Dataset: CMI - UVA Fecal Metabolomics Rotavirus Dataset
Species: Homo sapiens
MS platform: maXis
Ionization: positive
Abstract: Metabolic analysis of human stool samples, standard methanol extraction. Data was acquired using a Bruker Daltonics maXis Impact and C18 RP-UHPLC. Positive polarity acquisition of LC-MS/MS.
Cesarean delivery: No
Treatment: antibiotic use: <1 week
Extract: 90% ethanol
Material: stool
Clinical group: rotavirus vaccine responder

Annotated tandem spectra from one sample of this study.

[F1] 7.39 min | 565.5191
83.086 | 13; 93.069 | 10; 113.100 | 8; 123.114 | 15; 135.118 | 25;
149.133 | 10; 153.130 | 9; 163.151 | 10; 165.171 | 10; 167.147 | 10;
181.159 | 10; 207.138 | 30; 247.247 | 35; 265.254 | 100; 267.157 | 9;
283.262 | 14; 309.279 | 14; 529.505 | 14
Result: The ion is C36H69O4+.

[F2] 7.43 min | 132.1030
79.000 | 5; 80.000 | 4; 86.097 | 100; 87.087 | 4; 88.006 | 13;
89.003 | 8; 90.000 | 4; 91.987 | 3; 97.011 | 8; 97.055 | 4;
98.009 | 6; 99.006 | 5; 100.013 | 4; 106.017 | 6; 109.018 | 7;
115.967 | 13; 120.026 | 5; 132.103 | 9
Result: Likely formula C6H13NO2 ([M+H]+, ion C6H14NO2+). Class: Carboxylic acids and derivatives.
Ranked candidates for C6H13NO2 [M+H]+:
- Leucine, CC(C)CC(N)C(=O)O, p=0.13
- Isoleucine, CCC(C)C(N)C(=O)O, p=0.06
- Norleucine, CCCCC(N)C(=O)O, p=0.04
- other, p=0.77

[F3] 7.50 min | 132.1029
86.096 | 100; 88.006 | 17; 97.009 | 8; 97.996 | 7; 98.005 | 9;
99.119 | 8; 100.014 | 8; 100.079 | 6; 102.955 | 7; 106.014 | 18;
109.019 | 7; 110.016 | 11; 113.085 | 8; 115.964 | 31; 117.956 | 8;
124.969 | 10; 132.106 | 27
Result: Likely formula C6H13NO2 ([M+H]+, ion C6H14NO2+). Class: Carboxylic acids and derivatives.
Ranked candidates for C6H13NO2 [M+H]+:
- Leucine, CC(C)CC(N)C(=O)O, p=0.50
- Isoleucine, CCC(C)C(N)C(=O)O, p=0.07
- other, p=0.43

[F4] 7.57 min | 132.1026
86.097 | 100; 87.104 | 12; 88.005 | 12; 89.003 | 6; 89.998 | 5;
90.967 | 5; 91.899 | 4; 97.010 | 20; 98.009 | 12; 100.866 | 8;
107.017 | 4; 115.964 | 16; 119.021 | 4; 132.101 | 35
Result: Likely formula C6H13NO2 ([M+H]+, ion C6H14NO2+).
Ranked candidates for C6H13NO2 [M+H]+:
- Leucine, CC(C)CC(N)C(=O)O, p=0.13
- Isoleucine, CCC(C)C(N)C(=O)O, p=0.06
- Norleucine, CCCCC(N)C(=O)O, p=0.04
- other, p=0.77

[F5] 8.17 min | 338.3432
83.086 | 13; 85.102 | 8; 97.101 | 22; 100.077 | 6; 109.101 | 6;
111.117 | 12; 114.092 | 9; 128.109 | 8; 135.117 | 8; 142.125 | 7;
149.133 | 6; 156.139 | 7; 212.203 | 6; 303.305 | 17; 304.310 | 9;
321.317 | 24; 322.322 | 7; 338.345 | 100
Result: Likely formula C22H43NO ([M+H]+, ion C22H44NO+).

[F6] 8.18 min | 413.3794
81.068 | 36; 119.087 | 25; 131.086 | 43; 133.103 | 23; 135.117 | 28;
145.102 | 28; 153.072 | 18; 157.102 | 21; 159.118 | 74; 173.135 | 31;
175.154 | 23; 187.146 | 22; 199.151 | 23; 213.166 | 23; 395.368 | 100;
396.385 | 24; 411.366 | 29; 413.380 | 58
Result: Peaks explained: 395.368 C29H47+, 159.118 C12H15+, 131.086 C10H11+. The ion is C29H49O+. Class: Steroids and steroid derivatives.
Ranked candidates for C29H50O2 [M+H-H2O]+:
- Ikshusterol, CCC(CCC(C)C1CCC2C3C(O)C=C4CC(O)CCC4(C)C3CCC12C)C(C)C, p=0.20
- other, p=0.80

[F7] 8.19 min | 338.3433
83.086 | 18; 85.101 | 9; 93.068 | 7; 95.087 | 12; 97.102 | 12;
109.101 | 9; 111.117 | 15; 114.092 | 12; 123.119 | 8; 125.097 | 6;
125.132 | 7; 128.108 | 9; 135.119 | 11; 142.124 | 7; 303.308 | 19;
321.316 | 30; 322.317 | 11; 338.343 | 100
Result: Likely formula C22H43NO ([M+H]+, ion C22H44NO+). Class: Fatty Acyls.

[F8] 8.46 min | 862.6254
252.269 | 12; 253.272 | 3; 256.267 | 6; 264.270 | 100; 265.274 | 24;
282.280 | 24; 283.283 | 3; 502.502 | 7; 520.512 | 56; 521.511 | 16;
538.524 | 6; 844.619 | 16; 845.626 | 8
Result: C46H87NO13, seen as [M+H]+: Hex2Cer 18:1;O2/16:0.

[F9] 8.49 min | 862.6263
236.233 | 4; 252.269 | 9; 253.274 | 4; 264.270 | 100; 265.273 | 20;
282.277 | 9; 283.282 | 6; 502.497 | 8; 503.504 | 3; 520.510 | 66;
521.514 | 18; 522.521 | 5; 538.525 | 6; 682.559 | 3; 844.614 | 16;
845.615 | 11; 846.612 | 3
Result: Assigned ions: 520.510 C34H66NO2+, 264.270 C18H34N+, 252.269 C17H34N+. C46H87NO13, seen as [M+H]+: Hex2Cer 18:1;O2/16:0. Double-bond positions are not determined.

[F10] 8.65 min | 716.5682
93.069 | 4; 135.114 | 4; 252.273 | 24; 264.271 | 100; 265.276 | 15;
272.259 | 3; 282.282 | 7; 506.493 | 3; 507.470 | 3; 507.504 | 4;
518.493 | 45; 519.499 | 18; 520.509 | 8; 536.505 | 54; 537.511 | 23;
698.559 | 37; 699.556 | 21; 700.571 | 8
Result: Assigned ions: 536.505 C34H66NO3+, 264.271 C18H34N+. Likely formula C40H77NO9 ([M+H]+, ion C40H78NO9+).

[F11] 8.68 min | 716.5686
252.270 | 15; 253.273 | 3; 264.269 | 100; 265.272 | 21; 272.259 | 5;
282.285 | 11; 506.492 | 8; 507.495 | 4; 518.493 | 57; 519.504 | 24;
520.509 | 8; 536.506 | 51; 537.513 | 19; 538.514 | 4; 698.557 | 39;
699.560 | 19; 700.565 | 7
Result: Likely formula C40H77NO9 ([M+H]+, ion C40H78NO9+).

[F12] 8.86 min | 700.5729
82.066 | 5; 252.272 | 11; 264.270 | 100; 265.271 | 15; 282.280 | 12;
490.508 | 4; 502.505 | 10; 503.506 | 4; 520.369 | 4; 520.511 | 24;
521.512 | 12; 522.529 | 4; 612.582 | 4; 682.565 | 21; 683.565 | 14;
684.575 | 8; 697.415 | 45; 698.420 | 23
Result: Fragment formulas: 682.565 C40H76NO7+, 520.511 C34H66NO2+, 282.280 C18H36NO+, 264.270 C18H34N+, 82.066 C5H8N+. Fragments are those of a hexosylceramide. Mass fits HexCer 18:1;O2/16:0, C40H77NO8, as [M+H]+.

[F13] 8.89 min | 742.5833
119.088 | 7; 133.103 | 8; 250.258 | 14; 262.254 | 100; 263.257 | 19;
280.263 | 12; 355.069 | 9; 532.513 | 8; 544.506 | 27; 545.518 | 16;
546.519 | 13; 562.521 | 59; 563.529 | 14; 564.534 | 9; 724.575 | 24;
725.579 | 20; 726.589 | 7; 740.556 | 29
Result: Fragments: 724.575 C42H78NO8+, 562.521 C36H68NO3+, 262.254 C18H32N+. Likely formula C42H79NO9 ([M+H]+, ion C42H80NO9+).

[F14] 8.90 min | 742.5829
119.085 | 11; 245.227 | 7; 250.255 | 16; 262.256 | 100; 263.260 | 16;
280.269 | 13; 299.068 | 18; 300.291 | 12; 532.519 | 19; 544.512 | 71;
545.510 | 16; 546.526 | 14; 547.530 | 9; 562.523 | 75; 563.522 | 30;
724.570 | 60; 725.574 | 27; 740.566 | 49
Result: Main product ions: 563.522 C40H67O+, 562.523 C36H68NO3+, 545.510 C40H65+, 544.512 C36H66NO2+, 262.256 C18H32N+, 250.255 C17H32N+. Likely formula C42H79NO9 ([M+H]+, ion C42H80NO9+).

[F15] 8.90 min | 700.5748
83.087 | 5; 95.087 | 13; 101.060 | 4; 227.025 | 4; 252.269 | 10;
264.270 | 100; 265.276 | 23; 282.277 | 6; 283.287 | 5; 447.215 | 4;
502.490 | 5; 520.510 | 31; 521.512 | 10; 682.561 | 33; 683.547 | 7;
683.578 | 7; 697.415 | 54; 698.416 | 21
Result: Peaks explained: 520.510 C34H66NO2+, 264.270 C18H34N+. hexosylceramide; HexCer 18:1;O2/16:0; C40H77NO8; [M+H]+. Double-bond positions are not determined.

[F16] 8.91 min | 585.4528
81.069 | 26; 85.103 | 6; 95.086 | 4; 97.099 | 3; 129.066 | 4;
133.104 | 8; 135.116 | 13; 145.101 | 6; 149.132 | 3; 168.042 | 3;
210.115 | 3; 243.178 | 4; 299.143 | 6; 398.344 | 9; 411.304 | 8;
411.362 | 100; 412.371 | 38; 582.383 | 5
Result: Unassigned.

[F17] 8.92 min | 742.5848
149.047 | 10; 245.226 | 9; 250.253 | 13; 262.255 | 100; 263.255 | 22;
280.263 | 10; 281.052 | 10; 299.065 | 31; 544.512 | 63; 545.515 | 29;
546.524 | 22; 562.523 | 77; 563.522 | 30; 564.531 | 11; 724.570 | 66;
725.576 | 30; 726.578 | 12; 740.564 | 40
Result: Main product ions: 562.523 C36H68NO3+, 544.512 C36H66NO2+, 262.255 C18H32N+. Likely formula C42H79NO9 ([M+H]+, ion C42H80NO9+).

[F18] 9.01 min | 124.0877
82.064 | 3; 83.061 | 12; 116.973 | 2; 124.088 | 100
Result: The ion is C6H10N3+.

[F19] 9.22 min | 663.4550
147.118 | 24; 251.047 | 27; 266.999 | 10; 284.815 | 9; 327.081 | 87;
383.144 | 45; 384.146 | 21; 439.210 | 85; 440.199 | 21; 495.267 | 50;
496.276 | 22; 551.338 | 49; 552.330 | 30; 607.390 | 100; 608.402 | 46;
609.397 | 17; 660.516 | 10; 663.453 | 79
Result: No annotation.

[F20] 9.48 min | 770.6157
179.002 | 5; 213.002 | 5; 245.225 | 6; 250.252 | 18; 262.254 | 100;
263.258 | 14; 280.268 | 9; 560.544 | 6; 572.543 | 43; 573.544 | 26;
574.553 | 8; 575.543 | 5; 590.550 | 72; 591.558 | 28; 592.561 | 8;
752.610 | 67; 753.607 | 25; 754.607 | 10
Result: Main product ions: 752.610 C44H82NO8+, 573.544 C42H69+, 572.543 C38H70NO2+, 262.254 C18H32N+. [M+H]+ of HexCer 38:2;O3, C44H83NO9.

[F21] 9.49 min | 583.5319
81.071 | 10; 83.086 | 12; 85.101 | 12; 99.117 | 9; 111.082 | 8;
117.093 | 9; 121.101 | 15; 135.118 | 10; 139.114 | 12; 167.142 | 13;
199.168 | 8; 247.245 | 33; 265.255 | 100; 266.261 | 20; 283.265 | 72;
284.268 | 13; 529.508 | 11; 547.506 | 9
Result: Likely formula C36H70O5 ([M+H]+, ion C36H71O5+).
Ranked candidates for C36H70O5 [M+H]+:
- 12-(12-hydroxyoctadecanoyloxy)octadecanoic acid, CCCCCCC(O)CCCCCCCCCCC(=O)OC(CCCCCC)CCCCCCCCCCC(=O)O, p=0.13
- 12-(7-hydroxyoctadecanoyloxy)octadecanoic acid, CCCCCCCCCCCC(O)CCCCCC(=O)OC(CCCCCC)CCCCCCCCCCC(=O)O, p=0.06
- other, p=0.81

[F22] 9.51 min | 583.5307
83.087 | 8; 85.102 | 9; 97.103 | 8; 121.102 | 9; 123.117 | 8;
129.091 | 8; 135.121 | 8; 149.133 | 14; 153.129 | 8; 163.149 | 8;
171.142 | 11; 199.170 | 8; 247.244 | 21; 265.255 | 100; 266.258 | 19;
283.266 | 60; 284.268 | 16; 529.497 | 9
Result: Likely formula C36H70O5 ([M+H]+, ion C36H71O5+). Class: Fatty Acyls.
Ranked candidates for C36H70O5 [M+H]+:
- 12-(12-hydroxyoctadecanoyloxy)octadecanoic acid, CCCCCCC(O)CCCCCCCCCCC(=O)OC(CCCCCC)CCCCCCCCCCC(=O)O, p=0.13
- 12-(7-hydroxyoctadecanoyloxy)octadecanoic acid, CCCCCCCCCCCC(O)CCCCCC(=O)OC(CCCCCC)CCCCCCCCCCC(=O)O, p=0.06
- other, p=0.81

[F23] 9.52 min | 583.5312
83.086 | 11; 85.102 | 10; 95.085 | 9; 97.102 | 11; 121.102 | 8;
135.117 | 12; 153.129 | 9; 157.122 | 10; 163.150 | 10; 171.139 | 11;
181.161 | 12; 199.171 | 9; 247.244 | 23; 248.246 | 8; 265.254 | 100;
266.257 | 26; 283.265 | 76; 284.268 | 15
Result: Fragment formulas: 283.265 C18H35O2+, 265.254 C18H33O+. The ion is C36H71O5+.

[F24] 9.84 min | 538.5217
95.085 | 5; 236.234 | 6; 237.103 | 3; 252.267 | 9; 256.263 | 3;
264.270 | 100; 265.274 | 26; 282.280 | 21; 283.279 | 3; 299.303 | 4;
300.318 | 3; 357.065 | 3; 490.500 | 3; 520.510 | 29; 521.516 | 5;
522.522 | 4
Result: Lipid: Cer 18:1;O2/16:0 (C34H67NO3, [M+H]+).
